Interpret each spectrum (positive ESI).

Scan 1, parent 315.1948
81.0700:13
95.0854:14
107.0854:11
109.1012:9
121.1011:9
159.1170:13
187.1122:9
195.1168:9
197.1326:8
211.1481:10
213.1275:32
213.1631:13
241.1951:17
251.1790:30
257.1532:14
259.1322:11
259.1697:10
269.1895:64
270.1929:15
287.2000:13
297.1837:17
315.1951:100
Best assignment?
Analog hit: 7-hydroxy-1,4a-dimethyl-9-oxo-7-propan-2-yl-2,3,4,4b,5,6,10,10a-octahydrophenanthrene-1-carboxylic acid | CC(C)C1(O)C=C2C(=O)CC3C(C)(C(=O)O)CCCC3(C)C2CC1 | [M+H-H2O]+ | delta -2.0157 | -H2. 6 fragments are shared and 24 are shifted. That gives C20H27O3+. The formula is firmer than the structure. RT = 4.4 min.
Annotated peaks: 81.0700 C6H9+ | 95.0854 C7H11+ | 107.0854 C8H11+ | 109.1012 C8H13+ | 121.1011 C9H13+ | 159.1170 C12H15+ | 187.1122 C13H15O+ | 195.1168 C15H15+ | 197.1326 C15H17+ | 211.1481 C16H19+ | 213.1275 C15H17O+ | 213.1631 C16H21+ | 241.1951 C18H25+ (loss of C2H2O3) | 251.1790 C19H23+ (loss of CH2O2 + H2O) | 259.1322 C16H19O3+ (loss of C4H8) | 269.1895 C19H25O+ (loss of CH2O2) | 297.1837 C20H25O2+ (loss of H2O) | 315.1951 precursor

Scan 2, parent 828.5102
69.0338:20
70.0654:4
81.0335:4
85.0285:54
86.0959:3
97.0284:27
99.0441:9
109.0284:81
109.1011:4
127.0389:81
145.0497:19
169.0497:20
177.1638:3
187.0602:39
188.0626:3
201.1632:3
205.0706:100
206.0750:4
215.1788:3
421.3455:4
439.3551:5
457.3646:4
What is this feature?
Ion C43H74NO14+, likely [M+NH4]+ of C43H70O14; structure open. Class: Prenol lipids. RT = 4.4 min.
Annotated peaks: 69.0338 C4H5O+ | 81.0335 C5H5O+ | 85.0285 C4H5O2+ | 97.0284 C5H5O2+ | 99.0441 C5H7O2+ | 109.0284 C6H5O2+ | 109.1011 C8H13+ | 127.0389 C6H7O3+ | 145.0497 C6H9O4+ | 169.0497 C8H9O4+ | 187.0602 C8H11O5+ | 205.0706 C8H13O6+ | 439.3551 C30H47O2+

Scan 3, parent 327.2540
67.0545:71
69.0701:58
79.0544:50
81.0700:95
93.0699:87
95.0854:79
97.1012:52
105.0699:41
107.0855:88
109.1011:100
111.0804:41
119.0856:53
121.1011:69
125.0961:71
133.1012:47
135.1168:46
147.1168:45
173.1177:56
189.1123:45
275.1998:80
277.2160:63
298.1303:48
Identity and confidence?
Ion C19H35O4+, likely [M+H]+ of C19H34O4; structure open. RT = 4.5 min.
Annotated peaks: 67.0545 C5H7+ | 69.0701 C5H9+ | 79.0544 C6H7+ | 81.0700 C6H9+ | 93.0699 C7H9+ | 95.0854 C7H11+ | 97.1012 C7H13+ | 105.0699 C8H9+ | 107.0855 C8H11+ | 109.1011 C8H13+ | 111.0804 C7H11O+ | 119.0856 C9H11+ | 121.1011 C9H13+ | 125.0961 C8H13O+ | 133.1012 C10H13+ | 135.1168 C10H15+ | 147.1168 C11H15+ | 173.1177 C9H17O3+ | 189.1123 C9H17O4+ | 275.1998 C18H27O2+ (loss of CH8O2) | 277.2160 C18H29O2+ (loss of CH6O2)

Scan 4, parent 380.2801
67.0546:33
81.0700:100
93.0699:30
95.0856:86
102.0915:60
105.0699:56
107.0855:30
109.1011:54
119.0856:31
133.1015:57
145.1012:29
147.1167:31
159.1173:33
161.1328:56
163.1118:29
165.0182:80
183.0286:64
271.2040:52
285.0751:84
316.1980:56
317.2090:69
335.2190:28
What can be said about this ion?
The ion is C22H38NO4+. RT = 4.5 min.
Annotated peaks: 67.0546 C5H7+ | 81.0700 C6H9+ | 93.0699 C7H9+ | 95.0856 C7H11+ | 105.0699 C8H9+ | 107.0855 C8H11+ | 109.1011 C8H13+ | 119.0856 C9H11+ | 133.1015 C10H13+ | 145.1012 C11H13+ | 147.1167 C11H15+ | 159.1173 C12H15+ | 161.1328 C12H17+ | 163.1118 C11H15O+ | 165.0182 C8H5O4+ | 271.2040 C19H27O+

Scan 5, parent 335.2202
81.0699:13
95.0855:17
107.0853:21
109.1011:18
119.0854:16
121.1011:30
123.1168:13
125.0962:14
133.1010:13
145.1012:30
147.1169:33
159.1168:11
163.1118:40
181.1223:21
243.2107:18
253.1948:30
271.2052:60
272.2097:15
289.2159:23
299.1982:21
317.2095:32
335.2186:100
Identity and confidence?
[M+H]+ of C20H30O4; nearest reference C=CC1(C)CC(O)C2(CCC3C(C)(C(=O)O)CCCC3(C)C2=O)C1, or a close isomer. Possibly an in-source product of scan 4. RT = 4.5 min.
Annotated peaks: 107.0853 C8H11+ | 109.1011 C8H13+ | 119.0854 C9H11+ | 121.1011 C9H13+ | 123.1168 C9H15+ | 125.0962 C8H13O+ | 133.1010 C10H13+ | 145.1012 C11H13+ | 147.1169 C11H15+ | 159.1168 C12H15+ | 163.1118 C11H15O+ | 243.2107 C18H27+ (loss of C2H4O4) | 253.1948 C19H25+ (loss of CH6O4) | 271.2052 C19H27O+ (loss of CH2O2 + H2O) | 289.2159 C19H29O2+ (loss of CH2O2) | 317.2095 C20H29O3+ (loss of H2O) | 335.2186 precursor

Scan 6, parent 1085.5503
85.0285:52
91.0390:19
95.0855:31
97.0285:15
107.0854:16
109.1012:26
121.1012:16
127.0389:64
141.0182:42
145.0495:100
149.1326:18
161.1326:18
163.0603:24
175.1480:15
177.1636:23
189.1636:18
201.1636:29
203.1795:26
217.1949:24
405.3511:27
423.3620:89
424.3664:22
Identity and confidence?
The ion is C54H85O22+. RT = 4.5 min.
Annotated peaks: 85.0285 C4H5O2+ | 91.0390 C3H7O3+ | 95.0855 C7H11+ | 97.0285 C5H5O2+ | 107.0854 C8H11+ | 109.1012 C8H13+ | 121.1012 C9H13+ | 127.0389 C6H7O3+ | 141.0182 C6H5O4+ | 145.0495 C6H9O4+ | 149.1326 C11H17+ | 161.1326 C12H17+ | 163.0603 C6H11O5+ | 175.1480 C13H19+ | 177.1636 C13H21+ | 189.1636 C14H21+ | 201.1636 C15H21+ | 203.1795 C15H23+ | 217.1949 C16H25+ | 405.3511 C30H45+ | 423.3620 C30H47O+

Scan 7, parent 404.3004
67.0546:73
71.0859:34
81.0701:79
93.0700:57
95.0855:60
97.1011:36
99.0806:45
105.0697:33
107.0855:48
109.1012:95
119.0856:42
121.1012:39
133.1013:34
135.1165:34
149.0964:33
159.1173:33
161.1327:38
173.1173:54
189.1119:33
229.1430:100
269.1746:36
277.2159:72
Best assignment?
Ion C21H42NO6+, likely [M+NH4]+ of C21H38O6; structure open. RT = 4.6 min.
Annotated peaks: 67.0546 C5H7+ | 71.0859 C5H11+ | 81.0701 C6H9+ | 93.0700 C7H9+ | 95.0855 C7H11+ | 97.1011 C7H13+ | 99.0806 C6H11O+ | 105.0697 C8H9+ | 107.0855 C8H11+ | 109.1012 C8H13+ | 119.0856 C9H11+ | 121.1012 C9H13+ | 133.1013 C10H13+ | 135.1165 C10H15+ | 149.0964 C10H13O+ | 159.1173 C12H15+ | 161.1327 C12H17+ | 173.1173 C9H17O3+ | 189.1119 C9H17O4+ | 229.1430 C12H21O4+ | 277.2159 C18H29O2+

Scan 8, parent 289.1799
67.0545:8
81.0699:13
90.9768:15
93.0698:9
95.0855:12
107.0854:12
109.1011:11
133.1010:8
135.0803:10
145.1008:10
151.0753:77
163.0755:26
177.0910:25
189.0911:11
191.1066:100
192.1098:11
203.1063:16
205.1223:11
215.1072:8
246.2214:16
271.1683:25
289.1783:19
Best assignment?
The ion is C18H25O3+. RT = 4.6 min.
Annotated peaks: 67.0545 C5H7+ | 81.0699 C6H9+ | 93.0698 C7H9+ | 95.0855 C7H11+ | 107.0854 C8H11+ | 109.1011 C8H13+ | 133.1010 C10H13+ | 135.0803 C9H11O+ | 145.1008 C11H13+ | 151.0753 C9H11O2+ | 163.0755 C10H11O2+ | 177.0910 C11H13O2+ | 189.0911 C12H13O2+ | 191.1066 C12H15O2+ (loss of C6H10O) | 203.1063 C13H15O2+ (loss of C5H10O) | 205.1223 C13H17O2+ (loss of C5H8O) | 215.1072 C14H15O2+ (loss of C4H10O) | 271.1683 C18H23O2+ (loss of H2O) | 289.1783 precursor

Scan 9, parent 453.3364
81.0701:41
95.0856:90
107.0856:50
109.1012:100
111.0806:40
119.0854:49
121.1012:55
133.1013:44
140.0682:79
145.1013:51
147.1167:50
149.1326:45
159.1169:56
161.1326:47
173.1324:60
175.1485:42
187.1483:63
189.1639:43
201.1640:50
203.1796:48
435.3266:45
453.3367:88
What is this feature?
The ion is C30H45O3+. RT = 4.6 min.
Annotated peaks: 81.0701 C6H9+ | 95.0856 C7H11+ | 107.0856 C8H11+ | 109.1012 C8H13+ | 111.0806 C7H11O+ | 119.0854 C9H11+ | 121.1012 C9H13+ | 133.1013 C10H13+ | 145.1013 C11H13+ | 147.1167 C11H15+ | 149.1326 C11H17+ | 159.1169 C12H15+ | 161.1326 C12H17+ | 173.1324 C13H17+ | 175.1485 C13H19+ | 187.1483 C14H19+ | 189.1639 C14H21+ | 201.1640 C15H21+ | 203.1796 C15H23+ | 435.3266 C30H43O2+ (loss of H2O) | 453.3367 precursor

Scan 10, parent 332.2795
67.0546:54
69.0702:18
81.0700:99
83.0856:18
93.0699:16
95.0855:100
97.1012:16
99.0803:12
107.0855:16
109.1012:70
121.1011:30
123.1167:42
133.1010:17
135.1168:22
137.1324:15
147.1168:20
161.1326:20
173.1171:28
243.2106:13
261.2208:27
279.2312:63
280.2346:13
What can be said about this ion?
Ion C18H38NO4+, likely [M+NH4]+ of C18H34O4; structure open. RT = 4.6 min.
Annotated peaks: 67.0546 C5H7+ | 69.0702 C5H9+ | 81.0700 C6H9+ | 83.0856 C6H11+ | 93.0699 C7H9+ | 95.0855 C7H11+ | 97.1012 C7H13+ | 99.0803 C6H11O+ | 107.0855 C8H11+ | 109.1012 C8H13+ | 121.1011 C9H13+ | 123.1167 C9H15+ | 133.1010 C10H13+ | 135.1168 C10H15+ | 137.1324 C10H17+ | 147.1168 C11H15+ | 161.1326 C12H17+ | 173.1171 C9H17O3+ | 243.2106 C18H27+ (loss of H11NO4) | 261.2208 C18H29O+ (loss of H9NO3) | 279.2312 C18H31O2+ (loss of 2 H2O + NH3)

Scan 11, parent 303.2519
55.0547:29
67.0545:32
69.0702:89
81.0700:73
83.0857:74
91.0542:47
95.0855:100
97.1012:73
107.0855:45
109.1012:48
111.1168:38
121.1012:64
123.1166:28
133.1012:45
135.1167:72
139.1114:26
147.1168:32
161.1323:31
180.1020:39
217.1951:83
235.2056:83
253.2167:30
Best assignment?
Ion C17H35O4+, likely [M+H]+ of C17H34O4; structure open. Class: Fatty Acyls. RT = 4.6 min.
Chance of each structure for C17H34O4 [M+H]+: methyl 10,16-dihydroxyhexadecanoate, COC(=O)CCCCCCCCC(O)CCCCCCO: 28% | methyl 9,16-dihydroxyhexadecanoate, COC(=O)CCCCCCCC(O)CCCCCCCO: 14% | methyl 7,16-dihydroxyhexadecanoate, COC(=O)CCCCCC(O)CCCCCCCCCO: 4% | methyl 8,16-dihydroxyhexadecanoate, COC(=O)CCCCCCC(O)CCCCCCCCO: 3% | something else: 51%
Annotated peaks: 55.0547 C4H7+ | 67.0545 C5H7+ | 69.0702 C5H9+ | 81.0700 C6H9+ | 83.0857 C6H11+ | 91.0542 C7H7+ | 95.0855 C7H11+ | 97.1012 C7H13+ | 107.0855 C8H11+ | 109.1012 C8H13+ | 111.1168 C8H15+ | 121.1012 C9H13+ | 123.1166 C9H15+ | 133.1012 C10H13+ | 135.1167 C10H15+ | 139.1114 C9H15O+ | 147.1168 C11H15+ | 161.1323 C12H17+ | 217.1951 C16H25+ (loss of CH10O4) | 235.2056 C16H27O+ (loss of CH8O3) | 253.2167 C16H29O2+ (loss of CH6O2)

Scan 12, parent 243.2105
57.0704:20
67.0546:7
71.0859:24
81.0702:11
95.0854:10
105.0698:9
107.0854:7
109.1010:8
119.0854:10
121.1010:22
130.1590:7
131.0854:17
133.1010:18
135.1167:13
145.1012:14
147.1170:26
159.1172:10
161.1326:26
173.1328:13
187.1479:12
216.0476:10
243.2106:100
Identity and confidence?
The ion is C18H27+. RT = 4.7 min.
Annotated peaks: 57.0704 C4H9+ | 67.0546 C5H7+ | 71.0859 C5H11+ | 81.0702 C6H9+ | 95.0854 C7H11+ | 105.0698 C8H9+ | 107.0854 C8H11+ | 109.1010 C8H13+ | 119.0854 C9H11+ | 121.1010 C9H13+ | 131.0854 C10H11+ | 133.1010 C10H13+ | 135.1167 C10H15+ | 145.1012 C11H13+ (loss of C7H14) | 147.1170 C11H15+ (loss of C7H12) | 159.1172 C12H15+ (loss of C6H12) | 161.1326 C12H17+ (loss of C6H10) | 173.1328 C13H17+ (loss of C5H10) | 187.1479 C14H19+ (loss of C4H8) | 243.2106 precursor

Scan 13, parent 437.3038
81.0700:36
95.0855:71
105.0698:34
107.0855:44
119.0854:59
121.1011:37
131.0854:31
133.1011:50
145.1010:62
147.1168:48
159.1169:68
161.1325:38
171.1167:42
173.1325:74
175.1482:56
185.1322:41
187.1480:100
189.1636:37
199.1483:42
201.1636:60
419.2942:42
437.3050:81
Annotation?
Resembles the [M+H-H2O]+ spectrum of enoxolone (CC1(C(=O)O)CCC2(C)CCC3(C)C(=CC(=O)C4C5(C)CCC(O)C(C)(C)C5CCC43C)C2C1, m/z 453.3363); the precursor differs by -CH4. (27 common, 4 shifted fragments) That gives C29H41O3+. Treat the relationship as a lead only. RT = 4.7 min.
Annotated peaks: 81.0700 C6H9+ | 95.0855 C7H11+ | 105.0698 C8H9+ | 107.0855 C8H11+ | 119.0854 C9H11+ | 121.1011 C9H13+ | 131.0854 C10H11+ | 133.1011 C10H13+ | 145.1010 C11H13+ | 147.1168 C11H15+ | 159.1169 C12H15+ | 161.1325 C12H17+ | 171.1167 C13H15+ | 173.1325 C13H17+ | 175.1482 C13H19+ | 185.1322 C14H17+ | 187.1480 C14H19+ | 189.1636 C14H21+ | 199.1483 C15H19+ | 201.1636 C15H21+ | 419.2942 C29H39O2+ (loss of H2O) | 437.3050 precursor

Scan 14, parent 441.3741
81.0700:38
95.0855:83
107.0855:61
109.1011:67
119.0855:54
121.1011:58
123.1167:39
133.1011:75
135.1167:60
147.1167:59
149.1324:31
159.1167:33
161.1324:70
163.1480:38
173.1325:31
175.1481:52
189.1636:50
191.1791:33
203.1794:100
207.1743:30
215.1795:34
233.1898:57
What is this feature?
The ion is C30H49O2+. Class: Prenol lipids. RT = 4.7 min.
Annotated peaks: 81.0700 C6H9+ | 95.0855 C7H11+ | 107.0855 C8H11+ | 109.1011 C8H13+ | 119.0855 C9H11+ | 121.1011 C9H13+ | 123.1167 C9H15+ | 133.1011 C10H13+ | 135.1167 C10H15+ | 147.1167 C11H15+ | 149.1324 C11H17+ | 159.1167 C12H15+ | 161.1324 C12H17+ | 163.1480 C12H19+ | 173.1325 C13H17+ | 175.1481 C13H19+ | 189.1636 C14H21+ | 191.1791 C14H23+ | 203.1794 C15H23+ | 207.1743 C14H23O+ | 215.1795 C16H23+ | 233.1898 C16H25O+

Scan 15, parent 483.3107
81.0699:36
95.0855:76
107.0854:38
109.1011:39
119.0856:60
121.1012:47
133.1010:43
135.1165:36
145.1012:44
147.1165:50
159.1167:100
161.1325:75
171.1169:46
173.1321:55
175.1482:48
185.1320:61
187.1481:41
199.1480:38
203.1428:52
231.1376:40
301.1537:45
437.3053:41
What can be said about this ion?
The ion is C30H43O5+. RT = 4.7 min.
Annotated peaks: 81.0699 C6H9+ | 95.0855 C7H11+ | 107.0854 C8H11+ | 109.1011 C8H13+ | 119.0856 C9H11+ | 121.1012 C9H13+ | 133.1010 C10H13+ | 135.1165 C10H15+ | 145.1012 C11H13+ | 147.1165 C11H15+ | 159.1167 C12H15+ | 161.1325 C12H17+ | 171.1169 C13H15+ | 173.1321 C13H17+ | 175.1482 C13H19+ | 185.1320 C14H17+ | 187.1481 C14H19+ | 199.1480 C15H19+ | 203.1428 C14H19O+ | 231.1376 C15H19O2+ | 437.3053 C29H41O3+ (loss of CH2O2)

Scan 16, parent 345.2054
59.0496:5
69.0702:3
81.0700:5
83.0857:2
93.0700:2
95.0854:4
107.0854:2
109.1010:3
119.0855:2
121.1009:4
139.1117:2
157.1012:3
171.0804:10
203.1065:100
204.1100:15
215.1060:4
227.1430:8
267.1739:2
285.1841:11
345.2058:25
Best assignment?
Ion C21H29O4+, likely [M+H]+ of C21H28O4; structure open. Class: Prenol lipids. RT = 4.7 min.
Chance of each structure for C21H28O4 [M+H]+: Methyl 15-hydroxy-7-oxodehydroabietate, COC(=O)C1(C)CCCC2(C)c3ccc(C(C)(C)O)cc3C(=O)CC12: 38% | COC(=O)C1(C)CCCC2(C)c3cc(OC)c(C(C)=O)cc3CCC12: 27% | COC(=O)C1(C)CCCC2(C)c3cc(O)c(C(C)C)cc3C(=O)CC12: 5% | something else: 30%
Annotated peaks: 59.0496 C3H7O+ | 81.0700 C6H9+ | 95.0854 C7H11+ | 171.0804 C12H11O+ | 203.1065 C13H15O2+ | 227.1430 C16H19O+ | 285.1841 C19H25O2+ (loss of C2H4O2) | 345.2058 precursor

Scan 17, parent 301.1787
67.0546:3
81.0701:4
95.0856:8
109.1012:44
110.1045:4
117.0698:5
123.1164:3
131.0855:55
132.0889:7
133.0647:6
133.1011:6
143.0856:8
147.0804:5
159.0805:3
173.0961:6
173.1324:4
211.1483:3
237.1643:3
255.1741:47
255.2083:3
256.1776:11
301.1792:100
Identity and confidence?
The ion is C19H25O3+. Class: Prenol lipids. RT = 4.8 min.
Annotated peaks: 67.0546 C5H7+ | 81.0701 C6H9+ | 95.0856 C7H11+ | 109.1012 C8H13+ | 117.0698 C9H9+ | 123.1164 C9H15+ | 131.0855 C10H11+ | 133.0647 C9H9O+ | 133.1011 C10H13+ | 143.0856 C11H11+ | 147.0804 C10H11O+ | 159.0805 C11H11O+ | 173.0961 C12H13O+ | 173.1324 C13H17+ | 211.1483 C16H19+ (loss of C3H6O3) | 237.1643 C18H21+ (loss of CH2O2 + H2O) | 255.1741 C18H23O+ (loss of CH2O2) | 301.1792 precursor

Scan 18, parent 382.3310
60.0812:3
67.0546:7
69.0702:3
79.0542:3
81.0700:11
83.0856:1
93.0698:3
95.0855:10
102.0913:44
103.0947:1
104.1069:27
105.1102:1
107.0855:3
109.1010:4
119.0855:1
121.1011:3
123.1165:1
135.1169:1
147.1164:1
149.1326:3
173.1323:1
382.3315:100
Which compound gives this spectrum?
The ion is C23H44NO3+. Class: Fatty Acyls. RT = 4.8 min.
Annotated peaks: 60.0812 C3H10N+ | 67.0546 C5H7+ | 69.0702 C5H9+ | 79.0542 C6H7+ | 81.0700 C6H9+ | 93.0698 C7H9+ | 95.0855 C7H11+ | 102.0913 C5H12NO+ | 104.1069 C5H14NO+ | 107.0855 C8H11+ | 109.1010 C8H13+ | 121.1011 C9H13+ | 149.1326 C11H17+ | 382.3315 precursor

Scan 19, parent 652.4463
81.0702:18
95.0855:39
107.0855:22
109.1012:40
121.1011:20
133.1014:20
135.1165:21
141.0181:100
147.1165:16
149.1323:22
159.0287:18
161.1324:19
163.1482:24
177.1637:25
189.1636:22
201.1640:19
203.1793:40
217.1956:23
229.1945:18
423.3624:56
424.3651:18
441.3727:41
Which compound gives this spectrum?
Ion C36H62NO9+, likely [M+NH4]+ of C36H58O9; structure open. RT = 4.8 min.
Annotated peaks: 81.0702 C6H9+ | 95.0855 C7H11+ | 107.0855 C8H11+ | 109.1012 C8H13+ | 121.1011 C9H13+ | 133.1014 C10H13+ | 135.1165 C10H15+ | 141.0181 C6H5O4+ | 147.1165 C11H15+ | 149.1323 C11H17+ | 159.0287 C6H7O5+ | 161.1324 C12H17+ | 163.1482 C12H19+ | 177.1637 C13H21+ | 189.1636 C14H21+ | 201.1640 C15H21+ | 203.1793 C15H23+ | 217.1956 C16H25+ | 229.1945 C17H25+ | 423.3624 C30H47O+ | 441.3727 C30H49O2+

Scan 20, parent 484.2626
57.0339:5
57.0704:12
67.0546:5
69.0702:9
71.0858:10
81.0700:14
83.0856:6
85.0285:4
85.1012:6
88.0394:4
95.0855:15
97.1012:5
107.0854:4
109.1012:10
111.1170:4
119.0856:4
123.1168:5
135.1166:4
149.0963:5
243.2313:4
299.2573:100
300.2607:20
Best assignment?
The ion is C21H43NO9P+. Class: Glycerophospholipids. RT = 4.9 min.
Annotated peaks: 57.0339 C3H5O+ | 57.0704 C4H9+ | 67.0546 C5H7+ | 69.0702 C5H9+ | 71.0858 C5H11+ | 81.0700 C6H9+ | 83.0856 C6H11+ | 85.1012 C6H13+ | 88.0394 C3H6NO2+ | 95.0855 C7H11+ | 97.1012 C7H13+ | 109.1012 C8H13+ | 123.1168 C9H15+ | 149.0963 C10H13O+ | 299.2573 C18H35O3+

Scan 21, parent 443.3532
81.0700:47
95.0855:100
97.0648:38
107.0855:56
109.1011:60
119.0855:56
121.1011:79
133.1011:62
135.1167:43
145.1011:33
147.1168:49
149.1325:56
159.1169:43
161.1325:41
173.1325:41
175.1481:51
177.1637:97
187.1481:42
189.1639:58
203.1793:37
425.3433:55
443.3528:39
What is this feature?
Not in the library, but it fragments like Soyaspongenol C (CC1(C)C=CC2(C)CCC3(C)C(=CCC4C5(C)CCC(O)C(C)(CO)C5CCC43C)C2C1) offset by +1.9793 = +O -CH2. 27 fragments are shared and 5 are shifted. Formula C29H46O3, [M+H]+. The link is tentative. RT = 4.9 min.
Annotated peaks: 81.0700 C6H9+ | 95.0855 C7H11+ | 97.0648 C6H9O+ | 107.0855 C8H11+ | 109.1011 C8H13+ | 119.0855 C9H11+ | 121.1011 C9H13+ | 133.1011 C10H13+ | 135.1167 C10H15+ | 145.1011 C11H13+ | 147.1168 C11H15+ | 149.1325 C11H17+ | 159.1169 C12H15+ | 161.1325 C12H17+ | 173.1325 C13H17+ | 175.1481 C13H19+ | 177.1637 C13H21+ | 187.1481 C14H19+ | 189.1639 C14H21+ | 203.1793 C15H23+ | 425.3433 C29H45O2+ (loss of H2O) | 443.3528 precursor

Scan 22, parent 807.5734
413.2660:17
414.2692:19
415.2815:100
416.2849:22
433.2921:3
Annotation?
The ion is C48H80NaO8+. Class: Steroids and steroid derivatives. RT = 5.0 min.
Annotated peaks: 413.2660 C24H38NaO4+ | 415.2815 C24H40NaO4+

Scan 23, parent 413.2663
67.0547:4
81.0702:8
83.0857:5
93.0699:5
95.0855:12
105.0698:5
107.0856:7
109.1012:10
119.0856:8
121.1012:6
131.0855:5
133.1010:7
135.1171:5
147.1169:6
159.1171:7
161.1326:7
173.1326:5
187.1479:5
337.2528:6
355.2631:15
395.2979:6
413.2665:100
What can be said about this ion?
Level 3: related to the [M+Na]+ ion of 3Beta-Hydroxy-23,24-Bisnorchol-5-Enic Acid, CC(C(=O)O)C1CCC2C3CC=C4CC(O)CCC4(C)C3CCC12C, with +C2H4O (+44.0262 Da). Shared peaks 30, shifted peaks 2. So [M+Na]+ of C24H38O4. The formula is firmer than the structure. Possibly an in-source product of scan 22. RT = 5.0 min.
Annotated peaks: 67.0547 C5H7+ | 81.0702 C6H9+ | 83.0857 C6H11+ | 93.0699 C7H9+ | 95.0855 C7H11+ | 105.0698 C8H9+ | 107.0856 C8H11+ | 109.1012 C8H13+ | 119.0856 C9H11+ | 121.1012 C9H13+ | 131.0855 C10H11+ | 133.1010 C10H13+ | 135.1171 C10H15+ | 147.1169 C11H15+ | 159.1171 C12H15+ | 161.1326 C12H17+ | 173.1326 C13H17+ | 187.1479 C14H19+ | 413.2665 precursor

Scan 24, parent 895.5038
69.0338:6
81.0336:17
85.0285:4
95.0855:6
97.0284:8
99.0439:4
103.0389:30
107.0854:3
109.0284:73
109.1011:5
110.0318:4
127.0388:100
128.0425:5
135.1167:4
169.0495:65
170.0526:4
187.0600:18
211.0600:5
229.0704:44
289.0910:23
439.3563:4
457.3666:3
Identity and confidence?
The ion is C47H75O16+. RT = 5.0 min.
Annotated peaks: 69.0338 C4H5O+ | 81.0336 C5H5O+ | 85.0285 C4H5O2+ | 95.0855 C7H11+ | 97.0284 C5H5O2+ | 99.0439 C5H7O2+ | 103.0389 C4H7O3+ | 109.0284 C6H5O2+ | 109.1011 C8H13+ | 127.0388 C6H7O3+ | 135.1167 C10H15+ | 169.0495 C8H9O4+ | 187.0600 C8H11O5+ | 211.0600 C10H11O5+ | 229.0704 C10H13O6+ | 289.0910 C12H17O8+

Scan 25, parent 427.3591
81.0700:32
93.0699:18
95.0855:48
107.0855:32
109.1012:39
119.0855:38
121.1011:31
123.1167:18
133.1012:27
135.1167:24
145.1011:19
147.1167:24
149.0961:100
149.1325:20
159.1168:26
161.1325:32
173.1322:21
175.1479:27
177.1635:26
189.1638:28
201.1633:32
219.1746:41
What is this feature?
The ion is C29H47O2+. Class: Prenol lipids. RT = 5.0 min.
Annotated peaks: 81.0700 C6H9+ | 93.0699 C7H9+ | 95.0855 C7H11+ | 107.0855 C8H11+ | 109.1012 C8H13+ | 119.0855 C9H11+ | 121.1011 C9H13+ | 123.1167 C9H15+ | 133.1012 C10H13+ | 135.1167 C10H15+ | 145.1011 C11H13+ | 147.1167 C11H15+ | 149.0961 C10H13O+ | 149.1325 C11H17+ | 159.1168 C12H15+ | 161.1325 C12H17+ | 173.1322 C13H17+ | 175.1479 C13H19+ | 177.1635 C13H21+ | 189.1638 C14H21+ | 201.1633 C15H21+ | 219.1746 C15H23O+

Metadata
Source: Mus musculus
MS platform: Q Exactive
Study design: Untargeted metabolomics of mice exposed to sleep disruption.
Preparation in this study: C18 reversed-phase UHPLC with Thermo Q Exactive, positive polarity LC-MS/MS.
Treatment: sleep disruption (group not specified)
Strain: C57BL/6N
Method: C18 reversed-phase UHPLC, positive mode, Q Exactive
Study: ONR MouseStudy
Tags: Sleep disruption
Accession: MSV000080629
